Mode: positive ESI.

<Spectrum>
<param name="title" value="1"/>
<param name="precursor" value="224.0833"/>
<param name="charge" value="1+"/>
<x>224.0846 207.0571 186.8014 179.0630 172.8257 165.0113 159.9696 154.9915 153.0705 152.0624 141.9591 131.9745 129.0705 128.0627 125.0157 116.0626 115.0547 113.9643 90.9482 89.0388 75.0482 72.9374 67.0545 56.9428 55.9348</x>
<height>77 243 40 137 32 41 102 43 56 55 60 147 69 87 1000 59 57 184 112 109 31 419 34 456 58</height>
<label>"C12H15ClNO+ (precursor)" "C12H12ClO+" "" "C11H12Cl+" "" "C9H6ClO+" "" "" "" "" "" "" "C10H9+" "" "C7H6Cl+" "" "C9H7+" "" "" "C7H5+" "" "" "" "" ""</label>
</Spectrum>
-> Composition C12H15ClNO+; not identified further. Retention 12.9 min. Collision energy 53.

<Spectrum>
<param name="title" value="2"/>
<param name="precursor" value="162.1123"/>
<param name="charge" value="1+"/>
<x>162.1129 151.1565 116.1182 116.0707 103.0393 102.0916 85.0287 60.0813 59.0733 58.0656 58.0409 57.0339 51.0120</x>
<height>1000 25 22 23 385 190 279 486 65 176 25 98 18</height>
<label>"C7H16NO3+ (precursor)" "" "" "C5H10NO2+" "C4H7O3+" "C5H12NO+" "C4H5O2+" "C3H10N+" "" "C3H8N+" "" "C3H5O+" ""</label>
</Spectrum>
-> Composition C7H16NO3+; not identified further. Class: Organonitrogen compounds. Retention 12.6 min. Collision energy 53.

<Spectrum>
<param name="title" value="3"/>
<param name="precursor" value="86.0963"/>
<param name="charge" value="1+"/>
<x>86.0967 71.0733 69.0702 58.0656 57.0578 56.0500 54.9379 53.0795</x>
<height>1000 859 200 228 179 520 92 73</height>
<label>"C5H12N+ (precursor)" "" "C5H9+" "C3H8N+" "" "C3H6N+" "" ""</label>
</Spectrum>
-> Composition C5H12N+; not identified further. Retention 12.4 min. Collision energy 53.

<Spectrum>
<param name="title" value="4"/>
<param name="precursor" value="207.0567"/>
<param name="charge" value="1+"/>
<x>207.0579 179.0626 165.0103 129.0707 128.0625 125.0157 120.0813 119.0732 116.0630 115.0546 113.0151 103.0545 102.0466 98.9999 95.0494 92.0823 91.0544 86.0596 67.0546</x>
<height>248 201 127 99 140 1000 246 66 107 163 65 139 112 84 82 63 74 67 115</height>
<label>"C12H12ClO+ (precursor)" "C11H12Cl+" "C9H6ClO+" "C10H9+" "C10H8+•" "C7H6Cl+" "" "" "C9H8+•" "C9H7+" "C6H6Cl+" "C8H7+" "C8H6+•" "C5H4Cl+" "C6H7O+" "" "C7H7+" "" "C5H7+"</label>
</Spectrum>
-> Precursor ion composition C12H12ClO+; no structure assigned. Retention 12.8 min. Collision energy 53.

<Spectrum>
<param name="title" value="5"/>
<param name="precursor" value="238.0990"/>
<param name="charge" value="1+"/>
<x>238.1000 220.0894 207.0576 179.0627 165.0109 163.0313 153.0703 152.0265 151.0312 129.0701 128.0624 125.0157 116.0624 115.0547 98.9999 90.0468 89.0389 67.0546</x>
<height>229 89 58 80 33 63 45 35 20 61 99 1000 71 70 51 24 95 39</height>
<label>"C13H17ClNO+ (precursor)" "" "" "" "C9H6ClO+" "C10H8Cl+" "" "C8H7ClN+" "C9H8Cl+" "C10H9+" "" "C7H6Cl+ chlorobenzyl" "" "C9H7+" "C5H4Cl+" "" "C7H5+" "C5H7+"</label>
</Spectrum>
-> Putatively Ketamine (C13H16ClNO, [M+H]+): CNC1(c2ccccc2Cl)CCCCC1=O. Class: Benzenoids > Benzene and substituted derivatives. Retention 12.4 min. Collision energy 53.

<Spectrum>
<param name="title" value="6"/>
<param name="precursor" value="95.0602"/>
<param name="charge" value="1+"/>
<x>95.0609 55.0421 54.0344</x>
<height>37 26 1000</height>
<label>"C5H7N2+ (precursor)" "" "C3H4N+"</label>
</Spectrum>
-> Composition C5H7N2+; not identified further. Retention 12.8 min. Collision energy 53.

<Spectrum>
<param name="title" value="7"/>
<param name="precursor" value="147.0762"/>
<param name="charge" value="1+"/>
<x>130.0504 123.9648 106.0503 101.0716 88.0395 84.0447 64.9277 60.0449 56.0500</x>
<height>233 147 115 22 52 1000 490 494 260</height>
<label>"C5H8NO3+" "" "C3H8NO3+" "" "C3H6NO2+" "C4H6NO+" "" "C2H6NO+" "C3H6N+"</label>
</Spectrum>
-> Composition C5H11N2O3+; not identified further. Class: Carboxylic acids and derivatives. Retention 12.3 min. Collision energy 53.

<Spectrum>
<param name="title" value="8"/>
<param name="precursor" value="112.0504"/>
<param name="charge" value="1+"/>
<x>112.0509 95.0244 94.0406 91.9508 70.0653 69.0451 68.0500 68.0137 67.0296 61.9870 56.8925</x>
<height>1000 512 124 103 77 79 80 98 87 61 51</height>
<label>"C4H6N3O+ (precursor)" "C4H3N2O+" "C4H4N3+" "" "" "C3H5N2+" "" "C3H2NO+" "C3H3N2+" "" ""</label>
</Spectrum>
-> Level 3: C4H5N3O | [M+H]+ | Cytosine or isomer | Nc1ccnc(=O)[nH]1. Retention 12.6 min. Collision energy 53.

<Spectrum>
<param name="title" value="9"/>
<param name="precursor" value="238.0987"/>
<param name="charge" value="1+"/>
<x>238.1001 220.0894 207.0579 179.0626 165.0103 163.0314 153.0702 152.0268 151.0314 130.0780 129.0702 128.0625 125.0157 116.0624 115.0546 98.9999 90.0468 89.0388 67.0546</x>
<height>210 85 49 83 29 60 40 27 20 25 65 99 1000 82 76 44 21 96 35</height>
<label>"C13H17ClNO+ (precursor)" "" "" "" "C9H6ClO+" "C10H8Cl+" "" "C8H7ClN+" "C9H8Cl+" "" "C10H9+" "" "C7H6Cl+ chlorobenzyl" "" "C9H7+" "C5H4Cl+" "" "C7H5+" "C5H7+"</label>
</Spectrum>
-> Level 2: Ketamine | C13H16ClNO | [M+H]+ | CNC1(c2ccccc2Cl)CCCCC1=O. Belongs to Benzenoids > Benzene and substituted derivatives. Retention 12.0 min. Collision energy 53.

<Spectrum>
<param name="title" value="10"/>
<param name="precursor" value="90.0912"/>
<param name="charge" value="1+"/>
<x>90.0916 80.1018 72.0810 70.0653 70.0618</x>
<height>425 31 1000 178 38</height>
<label>"C4H12NO+ (precursor)" "" "C4H10N+" "" ""</label>
</Spectrum>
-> C4H12NO+; most likely C4H11NO as [M+H]+. No structure assigned. Retention 12.7 min. Collision energy 53.
Chance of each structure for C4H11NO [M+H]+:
- Dimethylethanolamine, CN(C)CCO, p=11%
- not listed, p=89%

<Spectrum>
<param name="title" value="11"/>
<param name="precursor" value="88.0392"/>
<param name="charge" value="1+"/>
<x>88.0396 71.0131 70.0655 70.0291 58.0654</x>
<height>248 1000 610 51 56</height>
<label>"C3H6NO2+ (precursor)" "C3H3O2+" "" "C3H4NO+" ""</label>
</Spectrum>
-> Composition C3H6NO2+; not identified further. Retention 12.5 min. Collision energy 53.

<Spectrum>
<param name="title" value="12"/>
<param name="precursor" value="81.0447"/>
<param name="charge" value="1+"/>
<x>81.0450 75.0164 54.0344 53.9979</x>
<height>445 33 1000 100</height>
<label>"C4H5N2+ (precursor)" "" "C3H4N+" ""</label>
</Spectrum>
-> Composition C4H5N2+; not identified further. Retention 12.3 min. Collision energy 53.
Chance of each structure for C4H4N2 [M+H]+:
- Pyrimidine, c1cncnc1, p=14%
- Pyrazine, c1cnccn1, p=8%
- not listed, p=78%

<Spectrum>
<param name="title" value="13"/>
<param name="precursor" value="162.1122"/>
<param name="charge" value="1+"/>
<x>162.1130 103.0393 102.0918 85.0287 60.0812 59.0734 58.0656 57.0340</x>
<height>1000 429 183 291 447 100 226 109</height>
<label>"C7H16NO3+ (precursor)" "C4H7O3+" "C5H12NO+" "C4H5O2+" "C3H10N+" "" "C3H8N+" "C3H5O+"</label>
</Spectrum>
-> Composition C7H16NO3+; not identified further. Retention 12.2 min. Collision energy 53.

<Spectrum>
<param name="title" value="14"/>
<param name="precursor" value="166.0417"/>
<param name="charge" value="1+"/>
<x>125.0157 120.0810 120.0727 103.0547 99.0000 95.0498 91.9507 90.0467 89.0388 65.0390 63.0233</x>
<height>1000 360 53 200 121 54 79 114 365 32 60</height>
<label>"C7H6Cl+" "" "" "C8H7+" "C5H4Cl+" "" "" "C7H6+•" "C7H5+" "" "C5H3+"</label>
</Spectrum>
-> Composition C9H9ClN+; not identified further. Class: Benzene and substituted derivatives. Retention 12.5 min. Collision energy 53.

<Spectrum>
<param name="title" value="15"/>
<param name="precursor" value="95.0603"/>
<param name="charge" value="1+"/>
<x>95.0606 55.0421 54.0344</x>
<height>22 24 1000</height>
<label>"C5H7N2+ (precursor)" "" "C3H4N+"</label>
</Spectrum>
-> Composition C5H7N2+; not identified further. Retention 12.0 min. Collision energy 53.

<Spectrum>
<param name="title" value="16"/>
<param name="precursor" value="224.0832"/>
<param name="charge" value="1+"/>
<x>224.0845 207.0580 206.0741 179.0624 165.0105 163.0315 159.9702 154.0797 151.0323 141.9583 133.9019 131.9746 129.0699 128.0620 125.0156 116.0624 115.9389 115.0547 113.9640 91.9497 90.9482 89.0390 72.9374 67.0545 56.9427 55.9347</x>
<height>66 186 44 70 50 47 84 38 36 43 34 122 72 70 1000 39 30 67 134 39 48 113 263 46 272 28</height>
<label>"C12H15ClNO+ (precursor)" "C12H12ClO+" "C12H13ClN+" "C11H12Cl+" "C9H6ClO+" "C10H8Cl+" "" "" "" "" "" "" "C10H9+" "" "C7H6Cl+" "" "" "C9H7+" "" "" "" "C7H5+" "" "C5H7+" "" ""</label>
</Spectrum>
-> Composition C12H15ClNO+; not identified further. Class: Benzene and substituted derivatives. Retention 12.2 min. Collision energy 53.

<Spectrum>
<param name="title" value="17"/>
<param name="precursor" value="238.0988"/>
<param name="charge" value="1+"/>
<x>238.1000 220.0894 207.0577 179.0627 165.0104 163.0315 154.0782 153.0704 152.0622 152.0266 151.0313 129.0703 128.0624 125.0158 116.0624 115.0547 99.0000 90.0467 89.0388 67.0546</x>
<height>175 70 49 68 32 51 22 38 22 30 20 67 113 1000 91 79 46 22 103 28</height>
<label>"C13H17ClNO+ (precursor)" "" "" "" "C9H6ClO+" "C10H8Cl+" "" "" "" "C8H7ClN+" "C9H8Cl+" "C10H9+" "C10H8+•" "C7H6Cl+ chlorobenzyl" "" "C9H7+" "C5H4Cl+" "" "C7H5+" "C5H7+"</label>
</Spectrum>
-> Putatively Ketamine (C13H16ClNO, [M+H]+): CNC1(c2ccccc2Cl)CCCCC1=O. Retention 12.8 min. Collision energy 53.

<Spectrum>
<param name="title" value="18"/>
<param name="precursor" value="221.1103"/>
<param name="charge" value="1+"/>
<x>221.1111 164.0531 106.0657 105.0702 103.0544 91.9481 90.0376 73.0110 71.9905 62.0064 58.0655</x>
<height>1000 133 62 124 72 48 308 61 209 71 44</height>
<label>"C12H17N2S+ (precursor)" "C9H10NS+" "C7H8N+" "C8H9+" "C8H7+" "" "C3H8NS+" "C3H5S+" "C2H2NS+" "CH4NS+" "C3H8N+"</label>
</Spectrum>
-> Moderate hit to Xylazine, Cc1cccc(C)c1NC1=NCCCS1; C12H16N2S as [M+H]+. The formula is firmer than the structure. Compound class: Benzenoids / Benzene and substituted derivatives. Retention 12.2 min. Collision energy 53.

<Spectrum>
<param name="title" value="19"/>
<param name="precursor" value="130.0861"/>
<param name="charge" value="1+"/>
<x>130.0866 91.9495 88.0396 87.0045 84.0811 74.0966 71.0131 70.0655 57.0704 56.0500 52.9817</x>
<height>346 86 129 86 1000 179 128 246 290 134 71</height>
<label>"C6H12NO2+ (precursor)" "" "C3H6NO2+" "" "C5H10N+" "C4H12N+" "C3H3O2+" "C4H8N+" "C4H9+" "C3H6N+" ""</label>
</Spectrum>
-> C6H12NO2+; most likely C6H11NO2 as [M+H]+. No structure assigned. Class: Carboxylic acids and derivatives. Retention 12.9 min. Collision energy 53.
Chance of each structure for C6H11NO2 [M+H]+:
- Pipecolic acid, O=C(O)C1CCCCN1, p=17%
- 2-iminohexanoic acid, CCCCC(=N)C(=O)O, p=4%
- not listed, p=79%

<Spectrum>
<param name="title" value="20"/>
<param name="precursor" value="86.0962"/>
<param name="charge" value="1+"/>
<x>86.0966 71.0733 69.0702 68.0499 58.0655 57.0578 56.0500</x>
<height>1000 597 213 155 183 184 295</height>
<label>"C5H12N+ (precursor)" "" "C5H9+" "" "C3H8N+" "" "C3H6N+"</label>
</Spectrum>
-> Composition C5H12N+; not identified further. Possibly formed in the source. Retention 12.8 min. Collision energy 53.

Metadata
Source: Rattus norvegicus
Instrument: Thermo Q Exactive Orbitrap
Study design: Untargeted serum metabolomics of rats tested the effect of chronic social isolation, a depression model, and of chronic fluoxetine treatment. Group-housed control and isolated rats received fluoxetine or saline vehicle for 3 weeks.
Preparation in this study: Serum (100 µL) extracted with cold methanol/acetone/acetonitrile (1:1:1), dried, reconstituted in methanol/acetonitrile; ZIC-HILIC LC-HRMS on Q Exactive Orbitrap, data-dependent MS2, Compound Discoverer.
Treatment: fluoxetine
Time: 3 weeks treatment
Material: serum
Dose: 15 mg/kg/day
Health: chronic social isolation (depression model)
Project: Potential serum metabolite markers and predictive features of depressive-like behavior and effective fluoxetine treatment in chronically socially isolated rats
